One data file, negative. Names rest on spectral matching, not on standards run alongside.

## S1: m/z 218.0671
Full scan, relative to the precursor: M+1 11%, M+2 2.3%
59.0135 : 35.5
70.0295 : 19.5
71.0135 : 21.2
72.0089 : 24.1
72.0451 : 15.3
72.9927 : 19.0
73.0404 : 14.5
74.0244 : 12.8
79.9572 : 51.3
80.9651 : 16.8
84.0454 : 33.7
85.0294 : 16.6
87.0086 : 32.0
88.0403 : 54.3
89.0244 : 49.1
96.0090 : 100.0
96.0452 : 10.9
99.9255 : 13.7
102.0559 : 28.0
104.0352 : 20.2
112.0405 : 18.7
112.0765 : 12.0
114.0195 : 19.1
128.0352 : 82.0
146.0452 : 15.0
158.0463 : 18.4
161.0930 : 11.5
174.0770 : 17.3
The ion is C8H12NO6-. RT 14.0 min. Collision energy 77.
Assigned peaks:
174.0770: C7H12NO4- loss of CO2
158.0463: C6H8NO4- loss of C2H4O2
146.0452: C5H8NO4- loss of C3H4O2
128.0352: C5H6NO3- loss of C3H6O3
114.0195: C4H4NO3- loss of C4H8O3
112.0765: C6H10NO- loss of C2H2O5
112.0405: C5H6NO2- loss of C3H6O4
104.0352: C3H6NO3- loss of C5H6O3
102.0559: C4H8NO2- loss of C4H4O4
96.0452: C5H6NO- loss of C3H6O5
96.0090: C4H2NO2- loss of C4H10O4
89.0244: C3H5O3- loss of C5H7NO3
88.0403: C3H6NO2- loss of C5H6O4
87.0086: C3H3O3- loss of C5H9NO3
85.0294: C4H5O2- loss of C4H7NO4
84.0454: C4H6NO- loss of C4H6O5
74.0244: C2H4NO2- loss of C6H8O4
72.9927: C2HO3- loss of C6H11NO3
72.0451: C3H6NO- loss of C5H6O5
72.0089: C2H2NO2- loss of C6H10O4
71.0135: C3H3O2- loss of C5H9NO4
70.0295: C3H4NO- loss of C5H8O5
59.0135: C2H3O2- loss of C6H9NO4

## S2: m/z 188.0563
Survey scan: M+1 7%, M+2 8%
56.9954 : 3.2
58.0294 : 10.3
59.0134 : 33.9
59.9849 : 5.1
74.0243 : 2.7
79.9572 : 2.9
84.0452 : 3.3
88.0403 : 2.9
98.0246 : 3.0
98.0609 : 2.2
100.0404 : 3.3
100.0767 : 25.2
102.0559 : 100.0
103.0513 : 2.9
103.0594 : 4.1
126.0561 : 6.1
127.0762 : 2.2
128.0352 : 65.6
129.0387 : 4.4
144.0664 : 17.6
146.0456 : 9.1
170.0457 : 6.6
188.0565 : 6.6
Putatively N-acetyl-dl-glutamic acid (C7H11NO5, [M-H]-): CC(=O)NC(CCC(=O)O)C(=O)O. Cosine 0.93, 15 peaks. RT 14.1 min. Collision energy 77.
Assigned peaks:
188.0565: C7H10NO5- precursor
170.0457: C7H8NO4- loss of H2O
146.0456: C5H8NO4- loss of C2H2O
144.0664: C6H10NO3- loss of CO2
128.0352: C5H6NO3- from *CC(NC(C)=O)C(=O)O
126.0561: C6H8NO2- loss of CH2O3
102.0559: C4H8NO2- loss of C3H2O3
100.0767: C5H10NO- loss of C2O4
100.0404: C4H6NO2- loss of C3H4O3
98.0609: C5H8NO- loss of C2H2O4
98.0246: C4H4NO2- loss of C3H6O3
84.0452: C4H6NO- loss of C3H4O4
74.0243: C2H4NO2- glycinate
59.0134: C2H3O2- acetate or sugar cross-ring ion
58.0294: C2H4NO- loss of C5H6O4

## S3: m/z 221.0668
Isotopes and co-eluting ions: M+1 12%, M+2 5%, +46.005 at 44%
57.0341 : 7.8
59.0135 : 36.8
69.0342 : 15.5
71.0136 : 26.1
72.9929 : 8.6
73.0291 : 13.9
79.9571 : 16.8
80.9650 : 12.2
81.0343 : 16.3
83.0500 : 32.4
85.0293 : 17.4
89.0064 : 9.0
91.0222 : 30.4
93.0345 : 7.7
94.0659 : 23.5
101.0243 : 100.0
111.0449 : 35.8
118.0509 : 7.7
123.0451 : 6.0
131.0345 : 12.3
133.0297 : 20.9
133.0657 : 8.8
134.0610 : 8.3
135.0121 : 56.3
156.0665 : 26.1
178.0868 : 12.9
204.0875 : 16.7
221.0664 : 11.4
Ion C8H13O7-, likely [M-H]- of C8H14O7; structure open. RT 14.1 min. Collision energy 77.
Assigned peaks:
221.0664: C8H13O7- precursor
131.0345: C5H7O4- loss of C3H6O3
123.0451: C7H7O2- loss of CH6O5
111.0449: C6H7O2- loss of C2H6O5
101.0243: C4H5O3- loss of C4H8O4
93.0345: C6H5O- loss of C2H8O6
85.0293: C4H5O2- loss of C4H8O5
83.0500: C5H7O- loss of C3H6O6
81.0343: C5H5O- loss of C3H8O6
73.0291: C3H5O2- loss of C5H8O5
72.9929: C2HO3- loss of C6H12O4
71.0136: C3H3O2- loss of C5H10O5
69.0342: C4H5O- loss of C4H8O6
59.0135: C2H3O2- loss of C6H10O5
57.0341: C3H5O- loss of C5H8O6

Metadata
Source given for the study: Mus musculus
Mass spectrometer: Thermo Q Exactive Orbitrap
Run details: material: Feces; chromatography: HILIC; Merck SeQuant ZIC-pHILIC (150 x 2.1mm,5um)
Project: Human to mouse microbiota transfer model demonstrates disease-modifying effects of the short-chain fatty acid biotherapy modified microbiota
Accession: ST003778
